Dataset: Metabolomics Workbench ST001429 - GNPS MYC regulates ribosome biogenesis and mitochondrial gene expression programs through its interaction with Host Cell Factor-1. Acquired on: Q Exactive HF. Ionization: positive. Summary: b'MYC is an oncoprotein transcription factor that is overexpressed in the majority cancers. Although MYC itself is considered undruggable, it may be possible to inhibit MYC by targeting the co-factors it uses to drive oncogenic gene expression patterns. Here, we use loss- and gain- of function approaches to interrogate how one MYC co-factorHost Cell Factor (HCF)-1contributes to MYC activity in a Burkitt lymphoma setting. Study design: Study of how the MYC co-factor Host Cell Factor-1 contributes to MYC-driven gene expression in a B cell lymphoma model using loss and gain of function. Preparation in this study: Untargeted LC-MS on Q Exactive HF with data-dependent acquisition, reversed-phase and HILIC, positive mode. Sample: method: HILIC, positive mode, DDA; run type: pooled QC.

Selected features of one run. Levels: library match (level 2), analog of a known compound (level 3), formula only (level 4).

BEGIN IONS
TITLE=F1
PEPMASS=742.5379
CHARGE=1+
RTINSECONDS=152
601.5186 100 C39H69O4+
81.0699 13 C6H9+
95.0856 13 C7H11+
67.0544 11 C5H7+
69.0700 7 C5H9+
93.0699 7 C7H9+
109.1012 6 C8H13+
83.0856 6 C6H11+
57.0702 5 C4H9+
79.0543 4 C6H7+
END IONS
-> Level 3: PE 36:3 | C41H76NO8P | [M+H]+.

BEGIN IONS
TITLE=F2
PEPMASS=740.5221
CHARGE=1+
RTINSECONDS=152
599.5034 100 C39H67O4+
313.2738 42 C19H37O3+
95.0856 15 C7H11+
57.0702 14 C4H9+
81.0699 11 C6H9+
67.0544 10 C5H7+
91.0543 10 C7H7+
71.0856 10 C5H11+
119.0856 7 C9H11+
85.1013 7 C6H13+
END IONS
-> Fragments are those of a phosphatidylethanolamine. Mass fits PE 36:4, C41H74NO8P, as [M+H]+.

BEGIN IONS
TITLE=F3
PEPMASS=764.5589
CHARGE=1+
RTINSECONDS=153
387.2891 100 C25H39O3+
378.2769 33 C19H41NO4P+
623.5039 30 C41H67O4+
67.0545 19 C5H7+
81.0700 19 C6H9+
79.0544 15 C6H7+
95.0856 15 C7H11+
93.0700 14 C7H9+
91.0544 14 C7H7+
184.0735 12 C5H15NO4P+
END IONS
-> Ion formula C44H79NO7P+; adduct and structure open. Estimated probability 0.99.

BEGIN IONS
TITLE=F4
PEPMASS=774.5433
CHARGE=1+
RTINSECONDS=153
385.2738 100 C25H37O3+
390.2768 39 C20H41NO4P+
313.2738 29
339.2894 27
577.5196 24
95.0857 18 C7H11+
67.0544 18
81.0699 16 C6H9+
93.0699 15 C7H9+
79.0543 14 C6H7+
END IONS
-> C45H76NO7P, [M+H]+: PE O-40:8 or an isomer (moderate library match). Only the total of carbons and double bonds is known.

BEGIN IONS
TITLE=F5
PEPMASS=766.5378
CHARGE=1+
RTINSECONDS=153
625.5190 100 C41H69O4+
339.2894 22 C21H39O3+
341.3050 16 C21H41O3+
95.0856 14 C7H11+
81.0699 14 C6H9+
91.0543 13 C7H7+
67.0544 13 C5H7+
57.0702 10 C4H9+
69.0700 9 C5H9+
93.0699 9 C7H9+
END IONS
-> Level 3: PE 38:5 | C43H76NO8P | [M+H]+.

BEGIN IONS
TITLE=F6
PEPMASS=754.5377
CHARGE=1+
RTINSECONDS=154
613.5229 100
327.2893 36 C20H39O3+
57.0702 24 C4H9+
71.0856 19 C5H11+
390.3085 18
95.0856 16 C7H11+
81.0700 14 C6H9+
391.3120 13
67.0544 12 C5H7+
85.1011 11 C6H13+
END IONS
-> Lipid: PE 37:4 (C42H76NO8P, [M+H]+).

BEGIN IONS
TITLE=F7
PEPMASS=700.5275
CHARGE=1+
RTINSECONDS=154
311.2579 100 C19H35O3+
337.2736 60 C21H37O3+
390.2767 35 C20H41NO4P+
364.2609 20 C18H39NO4P+
81.0699 17 C6H9+
95.0855 15 C7H11+
69.0700 15 C5H9+
67.0544 13 C5H7+
83.0855 12 C6H11+
339.2901 9 C21H39O3+
END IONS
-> Lipid PE O-34:3 (C39H74NO7P, [M+H]+); chains and positions are not fixed. Estimated probability 0.94.

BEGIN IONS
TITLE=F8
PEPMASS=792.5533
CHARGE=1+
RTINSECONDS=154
651.5347 100 C43H71O4+
91.0543 12 C7H7+
57.0702 11 C4H9+
67.0544 10 C5H7+
95.0856 10 C7H11+
81.0700 10 C6H9+
79.0543 9 C6H7+
71.0857 8 C5H11+
93.0699 8 C7H9+
105.0700 6 C8H9+
END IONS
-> PE 40:6, C45H78NO8P, [M+H]+; phosphatidylethanolamine by its class-specific fragments.
